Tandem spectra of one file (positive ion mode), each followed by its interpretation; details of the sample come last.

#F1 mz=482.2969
- {86.0984, 12}
- {116.0724, 6} [C5H10NO2+]
- {120.0834, 8}
- {127.0884, 8} [C6H11N2O+]
- {136.0762, 3} [C8H10NO+]
- {139.0865, 9} [C5H9N5+•]
- {140.0700, 3} [C5H8N4O+•]
- {155.0817, 20} [C7H11N2O2+]
- {157.0991, 7} [C7H13N2O2+]
- {173.0936, 3} [C7H13N2O3+]
- {183.1516, 5}
- {193.0984, 4} [C10H13N2O2+]
- {211.1411, 4} [C6H19N4O4+]
- {215.1346, 3}
- {223.1593, 3} [C13H21NO2+•]
- {229.1569, 3} [C11H21N2O3+]
- {237.1247, 4} [C12H17N2O3+]
- {240.1691, 8} [C7H22N5O4+]
- {241.0658, 3}
- {251.1503, 3} [C11H23O6+]
- {254.1493, 4}
- {339.2368, 14}
- {367.2334, 14}
- {463.2204, 3}
- {465.2615, 3}
- {480.2298, 3}
- {480.2841, 4}
- {482.2978, 100} [C23H40N5O6+ (precursor)]
Call: Ion C23H40N5O6+, likely [M+H]+ of C23H39N5O6; structure open. Class: Polypeptides. Confidence 0.93. Observed at 2.7 min.

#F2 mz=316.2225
- {84.0471, 6}
- {86.0990, 68}
- {110.0718, 5} [C5H8N3+]
- {116.0718, 7} [C5H10NO2+]
- {125.0962, 7} [C8H13O+]
- {129.1065, 8}
- {130.0923, 7}
- {132.1031, 24} [C6H14NO2+]
- {141.1051, 4}
- {143.1025, 6}
- {152.0710, 4} [C8H10NO2+]
- {155.0850, 6}
- {157.1340, 100} [C8H17N2O+]
- {158.1419, 8}
- {165.0569, 4}
- {169.1348, 7} [C9H17N2O+]
- {171.7889, 4}
- {185.1298, 91} [C9H17N2O2+]
- {186.1352, 19}
- {187.0768, 3}
- {203.1414, 5} [C9H19N2O3+]
- {216.1152, 6}
- {227.1781, 5} [C12H23N2O2+ (C3H7NO2 lost)]
- {245.1856, 8}
- {298.6912, 5}
- {299.1576, 5}
- {314.1660, 4}
- {316.2207, 16}
Call: Ion C15H30N3O4+, likely [M+H]+ of C15H29N3O4; structure open. Confidence 0.95. Observed at 2.8 min.
Candidates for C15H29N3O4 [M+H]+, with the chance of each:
- Ala-Leu-Leu, CC(C)CC(NC(=O)C(CC(C)C)NC(=O)C(C)N)C(=O)O 0.06
- Ala-Ile-Ile, CCC(C)C(NC(=O)C(NC(=O)C(C)N)C(C)CC)C(=O)O 0.04
- Ala-Leu-Ile, CCC(C)C(NC(=O)C(CC(C)C)NC(=O)C(C)N)C(=O)O 0.03
- Ala-Ile-Leu, CCC(C)C(NC(=O)C(C)N)C(=O)NC(CC(C)C)C(=O)O 0.03
- something else 0.84

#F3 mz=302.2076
- {84.0456, 7} [C4H6NO+]
- {84.0832, 8}
- {86.0977, 49} [C5H12N+]
- {87.1026, 5}
- {116.0719, 6} [C5H10NO2+]
- {117.0742, 10}
- {120.0820, 5} [C8H10N+]
- {129.1013, 9}
- {132.1039, 39}
- {138.0245, 6}
- {143.1193, 94} [C7H15N2O+]
- {144.0660, 11} [C6H10NO3+]
- {144.1184, 6}
- {145.0859, 4}
- {155.0802, 5}
- {171.1131, 100} [C8H15N2O2+]
- {172.1223, 17}
- {173.1246, 4}
- {213.1205, 5}
- {224.1166, 5}
- {226.0912, 4}
- {243.1166, 7}
- {250.1367, 5}
- {255.1160, 5}
- {266.0482, 5}
- {274.1367, 4}
- {295.1155, 4}
- {302.2091, 15} [C14H28N3O4+ (precursor)]
Call: Ion C14H28N3O4+, likely [M+H]+ of C14H27N3O4; structure open. Confidence 0.96. Observed at 2.9 min.
Candidates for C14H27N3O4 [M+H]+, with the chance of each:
- Gly-Leu-Ile, CCC(C)C(NC(=O)C(CC(C)C)NC(=O)CN)C(=O)O 0.07
- Gly-Leu-Leu, CC(C)CC(NC(=O)C(CC(C)C)NC(=O)CN)C(=O)O 0.05
- CC(C)CC(N)C(=O)NCC(=O)NC(CC(C)C)C(=O)O 0.04
- Gly-Ile-Leu, CCC(C)C(NC(=O)CN)C(=O)NC(CC(C)C)C(=O)O 0.04
- Gly-Ile-Ile, CCC(C)C(NC(=O)C(NC(=O)CN)C(C)CC)C(=O)O 0.04
- something else 0.76

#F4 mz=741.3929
- {159.0919, 6} [C10H11N2+]
- {173.1266, 4}
- {180.1026, 6} [C10H14NO2+]
- {187.1081, 11}
- {256.1447, 21}
- {257.1497, 4}
- {274.1395, 15} [C9H18N6O4+•]
- {282.1833, 9} [C14H24N3O3+]
- {284.1412, 17} [C16H18N3O2+]
- {285.1386, 5} [C17H19NO3+•]
- {301.1610, 4}
- {326.1854, 4} [C14H24N5O4+]
- {353.1583, 7}
- {371.1715, 39}
- {372.1741, 10}
- {424.1853, 8} [C18H26N5O7+]
- {425.2168, 4} [C18H29N6O6+]
- {442.2124, 9}
- {464.2370, 23}
- {465.2419, 6}
- {468.2579, 4}
- {527.2979, 6}
- {528.3012, 5}
- {555.2921, 25}
- {556.2968, 8}
- {557.2726, 26} [C22H37N8O9+]
- {558.2755, 9}
- {741.3947, 100} [C36H53N8O9+ (precursor)]
Call: Ion C36H53N8O9+, likely [M+H]+ of C36H52N8O9; structure open. Class: Polypeptides. Confidence 0.90. Observed at 3.5 min.

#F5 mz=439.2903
- {86.0987, 28}
- {116.0724, 44} [C5H10NO2+]
- {136.0798, 9}
- {170.0614, 13} [C11H8NO+]
- {174.1559, 7}
- {180.1042, 12} [C10H14NO2+]
- {183.1489, 58}
- {198.1196, 10}
- {200.1290, 77} [C10H18NO3+]
- {210.1641, 9}
- {211.1444, 100}
- {212.1440, 13} [C15H18N+]
- {215.1408, 81} [C10H19N2O3+]
- {228.1266, 39} [C14H16N2O+•]
- {229.1564, 37} [C11H21N2O3+]
- {230.1587, 8}
- {235.1430, 7}
- {280.1193, 7} [C14H18NO5+]
- {314.1783, 7} [C19H24NO3+]
- {321.1805, 10}
- {324.2309, 58} [C17H30N3O3+]
- {326.2077, 33}
- {327.1925, 100} [C16H27N2O5+]
- {328.2115, 7}
- {381.2086, 7}
- {421.1868, 7}
- {431.7297, 7}
- {439.2928, 94} [C22H39N4O5+ (precursor)]
Call: Ion C22H39N4O5+, likely [M+H]+ of C22H38N4O5; structure open. Class: Polypeptides. Confidence 0.96. Observed at 3.5 min.
Candidates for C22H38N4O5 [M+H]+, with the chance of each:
- CCC(C)C(N)C(=O)N1CCCC1C(=O)NC(CC(C)C)C(=O)N1CCCC1C(=O)O (in silico) 0.05
- CC(C)CC(N)C(=O)N1CCCC1C(=O)NC(CC(C)C)C(=O)N1CCCC1C(=O)O (in silico) 0.04
- CCC(C)C(NC(=O)C1CCCN1C(=O)C(N)CC(C)C)C(=O)N1CCCC1C(=O)O (in silico) 0.03
- something else 0.88

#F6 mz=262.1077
- {117.0738, 7}
- {120.0738, 5}
- {129.0754, 7}
- {135.0299, 6}
- {138.0837, 6}
- {141.1282, 7}
- {156.0836, 6}
- {158.0704, 5}
- {166.0452, 6}
- {170.0976, 7} [C12H12N+ (C2H4O4 lost)]
- {174.0947, 5}
- {178.9960, 6}
- {188.1084, 6} [C12H14NO+ (C2H2O3 lost)]
- {199.1463, 6}
- {216.0731, 7}
- {216.1028, 100} [C13H14NO2+ (CH2O2 lost)]
- {217.1082, 17}
- {219.9412, 5}
- {224.0383, 5}
- {227.1239, 16}
- {229.1084, 6}
- {240.0748, 5}
- {242.0784, 5}
- {242.0935, 6}
- {249.0796, 6}
- {253.1247, 5}
- {260.0914, 6}
- {262.1107, 16} [C14H16NO4+ (precursor)]
Call: Composition C14H16NO4+; not identified further. Confidence 0.94. Observed at 3.7 min.

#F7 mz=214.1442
- {81.0727, 5}
- {99.0826, 6}
- {116.0717, 76} [C5H10NO2+ (C6H10O lost)]
- {117.8433, 5}
- {125.9875, 6}
- {133.1028, 5} [C10H13+ (CH7NO3 lost)]
- {143.0007, 5}
- {143.9993, 10}
- {145.0477, 5}
- {156.0378, 6}
- {167.0099, 7}
- {168.1431, 12}
- {172.0561, 4}
- {189.1292, 5}
- {194.0900, 5}
- {195.1342, 7}
- {196.1374, 6}
- {197.1399, 7}
- {202.0998, 16}
- {203.0928, 8}
- {214.1454, 100} [C11H20NO3+ (precursor)]
Call: Composition C11H20NO3+; not identified further. Class: Carboxylic acids and derivatives. Confidence 0.99. Observed at 3.8 min.

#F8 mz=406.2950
- {93.0748, 4}
- {109.1010, 2} [C8H13+]
- {133.1012, 2} [C10H13+]
- {147.1190, 3}
- {159.1194, 2}
- {173.1319, 3}
- {179.1077, 3} [C11H15O2+]
- {183.1147, 3}
- {185.1341, 3} [C14H17+]
- {195.1365, 3}
- {211.1476, 5}
- {225.1510, 3} [C13H21O3+]
- {235.1733, 3}
- {343.2590, 5}
- {351.2293, 3}
- {353.2475, 12}
- {354.2481, 4}
- {355.2615, 2}
- {359.1717, 2}
- {360.2921, 2} [C23H38NO2+ (CH2O2 lost)]
- {370.2780, 5} [C24H36NO2+ (2 H2O lost)]
- {371.2623, 9} [C24H35O3+ (H2O + NH3 lost)]
- {372.2661, 2}
- {387.2644, 3}
- {388.2854, 36} [C24H38NO3+ (H2O lost)]
- {389.2752, 10}
- {390.2809, 2}
- {406.2957, 100} [C24H40NO4+ (precursor)]
Call: Composition C24H40NO4+; not identified further. Confidence 0.97. Observed at 4.2 min.

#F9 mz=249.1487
- {84.0740, 3}
- {119.0882, 3}
- {131.0527, 3}
- {133.1022, 3}
- {135.0848, 3}
- {135.1176, 3}
- {143.0860, 3}
- {145.1007, 6}
- {153.1310, 3}
- {155.0861, 5} [C12H11+ (C3H10O3 lost)]
- {156.1108, 3}
- {159.1226, 7}
- {161.0954, 5}
- {163.1077, 3}
- {164.1205, 4}
- {170.1103, 4}
- {175.1157, 11}
- {182.0528, 3}
- {182.1505, 4}
- {189.1292, 3}
- {202.1300, 3}
- {203.1434, 100} [C14H19O+ (CH2O2 lost)]
- {204.1456, 12}
- {216.1165, 3}
- {231.1338, 17}
- {232.1400, 4}
- {236.1038, 4}
- {249.1474, 18} [C15H21O3+ (precursor)]
Call: Composition C15H21O3+; not identified further. Confidence 1.00. Observed at 4.7 min.

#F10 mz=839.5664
- {355.2655, 10} [C24H35O2+]
- {373.2717, 4}
- {374.2753, 2}
- {391.2891, 3}
- {426.3224, 3}
- {429.2625, 29}
- {430.2625, 10}
- {431.2773, 100} [C33H35+]
- {432.2816, 23}
- {433.2834, 4}
- {447.2412, 4} [C25H35O7+]
- {449.2865, 3}
- {631.9091, 2}
- {632.4138, 8}
- {632.9164, 11}
- {633.4134, 5}
- {836.5307, 2}
- {837.5434, 3}
- {839.5670, 8} [C48H80NaO10+ (precursor)]
Call: Composition C48H80NaO10+; not identified further. Class: Steroids and steroid derivatives. Confidence 1.00. Observed at 5.5 min.

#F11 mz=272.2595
- {80.0595, 9}
- {94.0647, 8}
- {95.0857, 7} [C7H11+]
- {107.0849, 6}
- {123.0463, 13}
- {149.0441, 5}
- {153.0038, 7}
- {159.0359, 6}
- {161.1313, 10}
- {171.0888, 16}
- {173.1340, 9}
- {178.0786, 12}
- {203.1046, 11}
- {215.0968, 8}
- {218.1182, 4}
- {224.2368, 6}
- {231.0927, 9}
- {231.1350, 10}
- {236.2187, 7}
- {238.1413, 12}
- {248.1510, 9}
- {254.1273, 8}
- {254.2187, 20}
- {254.2483, 100} [C16H32NO+ (H2O lost)]
- {255.2565, 22}
- {257.1944, 11}
- {267.2104, 7}
- {270.2254, 7}
Call: Composition C16H34NO2+; not identified further. Confidence 0.95. Observed at 6.2 min.

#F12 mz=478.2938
- {85.0134, 15}
- {137.0665, 14}
- {149.0977, 25} [C10H13O+]
- {165.0980, 15}
- {187.1078, 15}
- {187.1517, 22}
- {191.1756, 15}
- {218.0632, 15}
- {221.1459, 24}
- {245.2296, 14}
- {247.2078, 20} [C17H27O+]
- {308.3015, 22}
- {311.2431, 16}
- {335.1370, 19}
- {337.2737, 100}
- {338.2759, 36}
- {343.7013, 14}
- {354.1918, 22}
- {407.3441, 15}
- {427.3642, 16}
- {443.3278, 30}
- {459.3409, 24}
- {460.2770, 18}
- {461.3328, 23}
- {475.2711, 22}
- {475.3065, 19}
- {476.3091, 17}
- {476.3592, 21}
Call: lysophosphatidylethanolamine; LPE 18:2; C23H44NO7P; [M+H]+. Observed at 7.3 min.

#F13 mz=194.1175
- {131.0050, 5}
- {133.1298, 4}
- {135.0458, 39} [C8H7O2+ (C3H9N lost)]
- {161.0367, 8}
- {167.0241, 4}
- {194.1193, 100} [C11H16NO2+ (precursor)]
Call: Composition C11H16NO2+; not identified further. Confidence 0.97. Observed at 7.7 min.

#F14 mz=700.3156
- {125.0014, 3}
- {184.0736, 80}
- {185.0787, 3}
- {637.3118, 2}
- {638.3113, 2}
- {659.2863, 100} [C34H39FN7O4P+•]
- {660.2921, 36}
- {661.2994, 9}
Call: The ion is best explained as C37H44FN7O4P+. Observed at 10.4 min.

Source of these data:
Organism: Mus musculus
Instrument: maXis
Preparation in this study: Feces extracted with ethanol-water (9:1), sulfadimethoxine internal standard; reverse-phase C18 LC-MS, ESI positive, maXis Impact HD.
Run details: treatment: high-fat diet; health: T1d, NASH driven HCC; genotype: wild type; antibiotics: none; method: reverse phase C18, ESI positive, maXis Impact HD; strain: C57Bl/6; time: 6 months; material: feces; extract: ethanol-water (9:1)
Data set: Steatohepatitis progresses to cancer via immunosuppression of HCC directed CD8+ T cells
